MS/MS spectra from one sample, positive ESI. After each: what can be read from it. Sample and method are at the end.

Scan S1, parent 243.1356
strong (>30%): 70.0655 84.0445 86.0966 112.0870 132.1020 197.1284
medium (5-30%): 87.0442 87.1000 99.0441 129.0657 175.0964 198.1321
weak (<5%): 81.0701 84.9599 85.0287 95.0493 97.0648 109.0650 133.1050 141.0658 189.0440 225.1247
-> Likely formula C11H18N2O4 ([M+H]+, ion C11H19N2O4+). Likely class: Carboxylic acids and derivatives. Elutes at 0.7 min.
Possible structures for C11H18N2O4 [M+H]+ (probability): Pyroglutamylleucine, CC(C)CC(NC(=O)C1CCC(=O)N1)C(=O)O (13%); CC(C)CC1NC(=O)C(CCC(=O)O)NC1=O (3%); something else (84%)
Annotated peaks: 70.0655 = C4H8N+; 84.0445 = C4H6NO+; 86.0966 = C5H12N+; 87.0442 = C4H7O2+; 95.0493 = C6H7O+; 99.0441 = C5H7O2+; 109.0650 = C7H9O+; 129.0657 = C5H9N2O2+; 132.1020 = C6H14NO2+; 141.0658 = C6H9N2O2+; 175.0964 = C8H15O4+; 197.1284 = C10H17N2O2+

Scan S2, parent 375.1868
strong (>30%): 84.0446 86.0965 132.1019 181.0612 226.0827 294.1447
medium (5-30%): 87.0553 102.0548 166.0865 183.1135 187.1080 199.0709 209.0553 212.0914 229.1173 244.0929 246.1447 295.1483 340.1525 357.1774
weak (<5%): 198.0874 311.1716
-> Likely formula C15H26N4O7 ([M+H]+, ion C15H27N4O7+). Likely class: Polypeptides. Elutes at 0.9 min.
Annotated peaks: 84.0446 = C4H6NO+; 86.0965 = C5H12N+; 87.0553 = C3H7N2O+; 102.0548 = C4H8NO2+; 132.1019 = C6H14NO2+; 166.0865 = C9H12NO2+; 181.0612 = C8H9N2O3+; 183.1135 = C9H15N2O2+; 187.1080 = C8H15N2O3+; 198.0874 = C8H12N3O3+; 199.0709 = C8H11N2O4+; 212.0914 = C10H14NO4+; 226.0827 = C9H12N3O4+; 229.1173 = C10H17N2O4+; 244.0929 = C9H14N3O5+; 246.1447 = C10H20N3O4+; 294.1447 = C14H20N3O4+; 311.1716 = C14H23N4O4+; 340.1525 = C15H22N3O6+; 357.1774 = C15H25N4O6+

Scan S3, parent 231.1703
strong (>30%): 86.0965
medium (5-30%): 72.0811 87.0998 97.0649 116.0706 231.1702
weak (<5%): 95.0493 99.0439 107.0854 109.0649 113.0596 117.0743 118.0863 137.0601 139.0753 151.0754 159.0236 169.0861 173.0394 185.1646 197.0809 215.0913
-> Likely formula C11H22N2O3 ([M+H]+, ion C11H23N2O3+). Likely class: Carboxylic acids and derivatives. Elutes at 1.0 min.
Possible structures for C11H22N2O3 [M+H]+ (probability): CCCCNCC(=O)NC(C(=O)O)C(C)C (30%); Leucylvaline, CC(C)CC(N)C(=O)NC(C(=O)O)C(C)C (12%); H-Ile-Val-OH, CCC(C)C(N)C(=O)NC(C(=O)O)C(C)C (7%); Valylleucine, CC(C)CC(NC(=O)C(N)C(C)C)C(=O)O (4%); something else (47%)
Annotated peaks: 72.0811 = C4H10N+; 86.0965 = C5H12N+; 97.0649 = C6H9O+; 116.0706 = C5H10NO2+; 231.1702 = precursor

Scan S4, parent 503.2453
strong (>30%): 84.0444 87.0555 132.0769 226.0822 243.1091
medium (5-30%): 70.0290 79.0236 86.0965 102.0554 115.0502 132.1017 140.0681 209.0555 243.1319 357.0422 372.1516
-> Likely formula C20H34N6O9 ([M+H]+, ion C20H35N6O9+). Likely class: Polypeptides. Elutes at 1.1 min.
Possible structures for C20H34N6O9 [M+H]+ (probability): CC(C)CC(NC(=O)C(CCC(=O)O)NC(=O)C(CCC(N)=O)NC(=O)C(N)CC(N)=O)C(=O)O (in silico) (8%); CCC(C)C(NC(=O)C(CCC(=O)O)NC(=O)C(CCC(N)=O)NC(=O)C(N)CC(N)=O)C(=O)O (in silico) (3%); something else (89%)
Annotated peaks: 70.0290 = C3H4NO+; 84.0444 = C4H6NO+; 86.0965 = C5H12N+; 87.0555 = C3H7N2O+; 102.0554 = C4H8NO2+; 115.0502 = C4H7N2O2+; 132.0769 = C4H10N3O2+; 132.1017 = C6H14NO2+; 209.0555 = C9H9N2O4+; 226.0822 = C9H12N3O4+; 243.1319 = C9H17N5O3+•; 372.1516 = C14H22N5O7+

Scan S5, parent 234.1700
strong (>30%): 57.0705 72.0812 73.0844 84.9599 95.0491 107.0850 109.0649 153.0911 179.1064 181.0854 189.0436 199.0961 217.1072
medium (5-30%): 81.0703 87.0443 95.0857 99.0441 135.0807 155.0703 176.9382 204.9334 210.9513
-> Ion formula C11H24NO4+; adduct and structure open. Elutes at 1.3 min.
Annotated peaks: 57.0705 = C4H9+; 81.0703 = C6H9+; 87.0443 = C4H7O2+; 95.0491 = C6H7O+; 95.0857 = C7H11+; 99.0441 = C5H7O2+; 107.0850 = C8H11+; 109.0649 = C7H9O+; 135.0807 = C9H11O+; 153.0911 = C9H13O2+

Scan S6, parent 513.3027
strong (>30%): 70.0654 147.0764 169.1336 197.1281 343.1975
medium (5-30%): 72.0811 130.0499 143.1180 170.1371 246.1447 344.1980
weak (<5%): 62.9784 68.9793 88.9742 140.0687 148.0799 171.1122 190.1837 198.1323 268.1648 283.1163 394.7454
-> Likely formula C23H40N6O7 ([M+H]+, ion C23H41N6O7+). Likely class: Polypeptides. Elutes at 1.3 min.
Possible structures for C23H40N6O7 [M+H]+ (probability): CC(N)C(=O)NC(C(=O)N1CCCC1C(=O)NC(C(=O)NC(CCC(N)=O)C(=O)O)C(C)C)C(C)C (in silico) (22%); something else (78%)
Annotated peaks: 70.0654 = C4H8N+; 72.0811 = C4H10N+; 130.0499 = C5H8NO3+; 143.1180 = C7H15N2O+; 147.0764 = C5H11N2O3+; 169.1336 = C9H17N2O+; 197.1281 = C10H17N2O2+; 246.1447 = C10H20N3O4+; 268.1648 = C13H22N3O3+; 343.1975 = C15H27N4O5+

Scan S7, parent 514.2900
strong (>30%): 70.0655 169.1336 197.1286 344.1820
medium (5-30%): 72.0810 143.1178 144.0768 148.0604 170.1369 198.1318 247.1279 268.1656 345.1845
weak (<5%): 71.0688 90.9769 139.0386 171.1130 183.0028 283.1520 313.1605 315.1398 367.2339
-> Likely formula C23H39N5O8 ([M+H]+, ion C23H40N5O8+). Likely class: Polypeptides. Elutes at 1.5 min.
Annotated peaks: 70.0655 = C4H8N+; 72.0810 = C4H10N+; 143.1178 = C7H15N2O+; 144.0768 = C5H10N3O2+; 148.0604 = C5H10NO4+; 169.1336 = C9H17N2O+; 171.1130 = C8H15N2O2+; 197.1286 = C10H17N2O2+; 268.1656 = C13H22N3O3+; 344.1820 = C15H26N3O6+

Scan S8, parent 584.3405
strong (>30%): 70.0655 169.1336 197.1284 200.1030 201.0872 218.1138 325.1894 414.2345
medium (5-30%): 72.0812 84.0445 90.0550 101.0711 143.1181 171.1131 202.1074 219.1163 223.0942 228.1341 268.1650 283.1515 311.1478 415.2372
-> Likely formula C26H45N7O8 ([M+H]+, ion C26H46N7O8+). Elutes at 1.6 min.
Annotated peaks: 70.0655 = C4H8N+; 72.0812 = C4H10N+; 84.0445 = C4H6NO+; 90.0550 = C3H8NO2+; 101.0711 = C4H9N2O+; 143.1181 = C7H15N2O+; 169.1336 = C9H17N2O+; 171.1131 = C8H15N2O2+; 197.1284 = C10H17N2O2+; 200.1030 = C8H14N3O3+; 223.0942 = C8H11N6O2+; 228.1341 = C10H18N3O3+; 268.1650 = C13H22N3O3+; 325.1894 = C17H27NO5+•; 414.2345 = C18H32N5O6+

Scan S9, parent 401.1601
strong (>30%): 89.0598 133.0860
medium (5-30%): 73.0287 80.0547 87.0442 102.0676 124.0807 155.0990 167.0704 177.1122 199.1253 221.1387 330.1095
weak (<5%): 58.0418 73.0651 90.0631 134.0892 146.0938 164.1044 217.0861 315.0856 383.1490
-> Likely formula C22H24O7 ([M+H]+, ion C22H25O7+). Elutes at 2.2 min.
Annotated peaks: 73.0287 = C3H5O2+; 87.0442 = C4H7O2+; 89.0598 = C4H9O2+; 133.0860 = C6H13O3+; 167.0704 = C9H11O3+; 177.1122 = C8H17O4+; 315.0856 = C17H15O6+

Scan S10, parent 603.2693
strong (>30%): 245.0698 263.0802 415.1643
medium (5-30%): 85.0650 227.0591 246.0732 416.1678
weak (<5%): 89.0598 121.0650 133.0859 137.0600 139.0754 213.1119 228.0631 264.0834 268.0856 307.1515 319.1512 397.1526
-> Unknown. Elutes at 2.3 min.

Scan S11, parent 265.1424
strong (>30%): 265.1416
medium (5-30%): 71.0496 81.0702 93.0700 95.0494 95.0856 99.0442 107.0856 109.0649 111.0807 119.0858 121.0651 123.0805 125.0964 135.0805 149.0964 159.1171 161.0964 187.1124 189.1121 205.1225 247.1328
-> Unknown. Elutes at 2.5 min.

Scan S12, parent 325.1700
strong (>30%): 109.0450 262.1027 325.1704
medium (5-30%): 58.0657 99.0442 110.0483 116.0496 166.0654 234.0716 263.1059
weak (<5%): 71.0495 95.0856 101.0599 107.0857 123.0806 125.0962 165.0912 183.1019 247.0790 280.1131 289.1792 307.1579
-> Level 3: C20H21FN2O | [M+H]+ | Citalopram or isomer | CN(C)CCCC1(c2ccc(F)cc2)OCc2cc(C#N)ccc21. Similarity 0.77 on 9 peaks. Elutes at 2.6 min.
Annotated peaks: 109.0450 = C7H6F+; 116.0496 = C8H6N+; 262.1027 = C18H13FN+; 280.1131 = C18H15FNO+; 325.1704 = precursor

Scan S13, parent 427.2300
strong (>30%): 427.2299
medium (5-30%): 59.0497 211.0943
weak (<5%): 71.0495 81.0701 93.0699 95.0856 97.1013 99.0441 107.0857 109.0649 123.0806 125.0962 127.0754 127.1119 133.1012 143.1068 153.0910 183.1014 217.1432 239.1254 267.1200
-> Likely formula C20H36O8 ([M+Na]+, ion C20H36NaO8+). Elutes at 3.0 min.
Annotated peaks: 59.0497 = C3H7O+; 71.0495 = C4H7O+; 81.0701 = C6H9+; 93.0699 = C7H9+; 95.0856 = C7H11+; 97.1013 = C7H13+; 99.0441 = C5H7O2+; 107.0857 = C8H11+; 109.0649 = C7H9O+; 123.0806 = C8H11O+; 125.0962 = C8H13O+; 127.0754 = C7H11O2+; 127.1119 = C8H15O+; 133.1012 = C10H13+; 143.1068 = C8H15O2+; 153.0910 = C9H13O2+; 183.1014 = C10H15O3+; 211.0943 = C9H16NaO4+; 217.1432 = C11H21O4+; 239.1254 = C11H20NaO4+; 267.1200 = C12H20NaO5+; 427.2299 = precursor

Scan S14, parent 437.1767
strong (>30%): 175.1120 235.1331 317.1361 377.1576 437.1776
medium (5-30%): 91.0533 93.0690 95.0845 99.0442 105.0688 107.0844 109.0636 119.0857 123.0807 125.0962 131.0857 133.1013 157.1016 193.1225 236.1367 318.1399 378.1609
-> Likely formula C20H30O9 ([M+Na]+, ion C20H30NaO9+). Likely class: Carboxylic acids and derivatives. Elutes at 3.1 min.
Possible structures for C20H30O9 [M+Na]+ (probability): C=C(CCOC(C)=O)CC1CC(OC(C)=O)C(OC(C)=O)C(CCOC(C)=O)O1 (11%); CC(=O)OC(C)CC(CC(CC1CC2CC(CC(=O)O2)O1)OC(C)=O)OC(C)=O (in silico) (9%); CC(=O)OC(C)CC(CC(CC1CC(OC(C)=O)C=CO1)OC(C)=O)OC(C)=O (in silico) (5%); C=CC(CC(COC(C)=O)OC(C)=O)OC(C=C)CC(COC(C)=O)OC(C)=O (4%); something else (71%)
Annotated peaks: 91.0533 = C7H7+; 93.0690 = C7H9+; 99.0442 = C5H7O2+; 119.0857 = C9H11+; 123.0807 = C8H11O+; 125.0962 = C8H13O+; 131.0857 = C10H11+; 133.1013 = C10H13+; 157.1016 = C12H13+; 175.1120 = C12H15O+; 193.1225 = C12H17O2+; 235.1331 = C14H19O3+; 317.1361 = C16H22NaO5+; 377.1576 = C18H26NaO7+; 437.1776 = precursor

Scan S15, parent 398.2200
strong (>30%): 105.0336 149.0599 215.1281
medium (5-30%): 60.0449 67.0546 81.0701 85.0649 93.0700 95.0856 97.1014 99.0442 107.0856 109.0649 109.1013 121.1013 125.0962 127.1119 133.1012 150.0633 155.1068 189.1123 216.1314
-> Likely formula C20H28O7 ([M+NH4]+, ion C20H32NO7+). Likely class: Benzene and substituted derivatives. Elutes at 3.6 min.
Possible structures for C20H28O7 [M+NH4]+ (probability): O=C(O)CCCCCCCC(=O)OCCOCCOC(=O)c1ccccc1 (in silico) (20%); something else (80%)
Annotated peaks: 67.0546 = C5H7+; 81.0701 = C6H9+; 85.0649 = C5H9O+; 93.0700 = C7H9+; 95.0856 = C7H11+; 97.1014 = C7H13+; 99.0442 = C5H7O2+; 105.0336 = C7H5O+; 107.0856 = C8H11+; 109.0649 = C7H9O+; 109.1013 = C8H13+; 121.1013 = C9H13+; 125.0962 = C8H13O+; 127.1119 = C8H15O+; 133.1012 = C10H13+; 149.0599 = C9H9O2+; 155.1068 = C9H15O2+; 189.1123 = C9H17O4+; 215.1281 = C11H19O4+

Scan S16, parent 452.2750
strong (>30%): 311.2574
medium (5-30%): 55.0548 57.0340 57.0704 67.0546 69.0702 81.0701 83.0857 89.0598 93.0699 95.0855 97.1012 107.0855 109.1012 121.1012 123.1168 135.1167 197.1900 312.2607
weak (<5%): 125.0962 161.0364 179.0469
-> LPE 16:1, C21H42NO7P, [M+H]+; lysophosphatidylethanolamine by its class-specific fragments. Elutes at 3.7 min.
Annotated peaks: 55.0548 = C4H7+; 57.0340 = C3H5O+; 57.0704 = C4H9+; 67.0546 = C5H7+; 69.0702 = C5H9+; 81.0701 = C6H9+; 83.0857 = C6H11+; 89.0598 = C4H9O2+; 93.0699 = C7H9+; 95.0855 = C7H11+; 97.1012 = C7H13+; 107.0855 = C8H11+; 109.1012 = C8H13+; 121.1012 = C9H13+; 123.1168 = C9H15+; 125.0962 = C8H13O+; 135.1167 = C10H15+; 161.0364 = C6H10O3P+; 179.0469 = C6H12O4P+; 197.1900 = C13H25O+; 311.2574 = C19H35O3+

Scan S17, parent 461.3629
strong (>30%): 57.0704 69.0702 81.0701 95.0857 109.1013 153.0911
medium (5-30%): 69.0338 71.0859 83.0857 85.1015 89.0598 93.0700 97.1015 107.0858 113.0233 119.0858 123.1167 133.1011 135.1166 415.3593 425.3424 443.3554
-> Ion formula C29H49O4+; adduct and structure open. Likely class: Steroids and steroid derivatives. Elutes at 5.1 min.
Annotated peaks: 57.0704 = C4H9+; 69.0338 = C4H5O+; 69.0702 = C5H9+; 71.0859 = C5H11+; 81.0701 = C6H9+; 83.0857 = C6H11+; 85.1015 = C6H13+; 93.0700 = C7H9+; 95.0857 = C7H11+; 97.1015 = C7H13+; 107.0858 = C8H11+; 109.1013 = C8H13+; 113.0233 = C5H5O3+; 119.0858 = C9H11+; 123.1167 = C9H15+; 133.1011 = C10H13+; 135.1166 = C10H15+; 153.0911 = C9H13O2+; 415.3593 = C28H47O2+; 425.3424 = C29H45O2+

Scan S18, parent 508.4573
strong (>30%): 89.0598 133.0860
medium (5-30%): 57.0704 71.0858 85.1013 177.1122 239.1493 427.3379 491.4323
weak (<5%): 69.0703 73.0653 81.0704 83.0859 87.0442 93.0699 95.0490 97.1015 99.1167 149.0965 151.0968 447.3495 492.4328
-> Likely formula C28H58O6 ([M+NH4]+, ion C28H62NO6+). Likely class: Organooxygen compounds. Elutes at 5.8 min.
Possible structures for C28H58O6 [M+NH4]+ (probability): 2-[2-[2-[2-(2-octadecoxyethoxy)ethoxy]ethoxy]ethoxy]ethanol, CCCCCCCCCCCCCCCCCCOCCOCCOCCOCCOCCO (49%); something else (51%)
Annotated peaks: 57.0704 = C4H9+; 71.0858 = C5H11+; 85.1013 = C6H13+; 239.1493 = C10H23O6+; 491.4323 = C28H59O6+

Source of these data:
Species: Homo sapiens
Mass spectrometer: Q Exactive
Method: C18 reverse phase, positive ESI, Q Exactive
Material: oral cavity swab
Extract: ethanol-water (9:1)
Time: day 4
Repository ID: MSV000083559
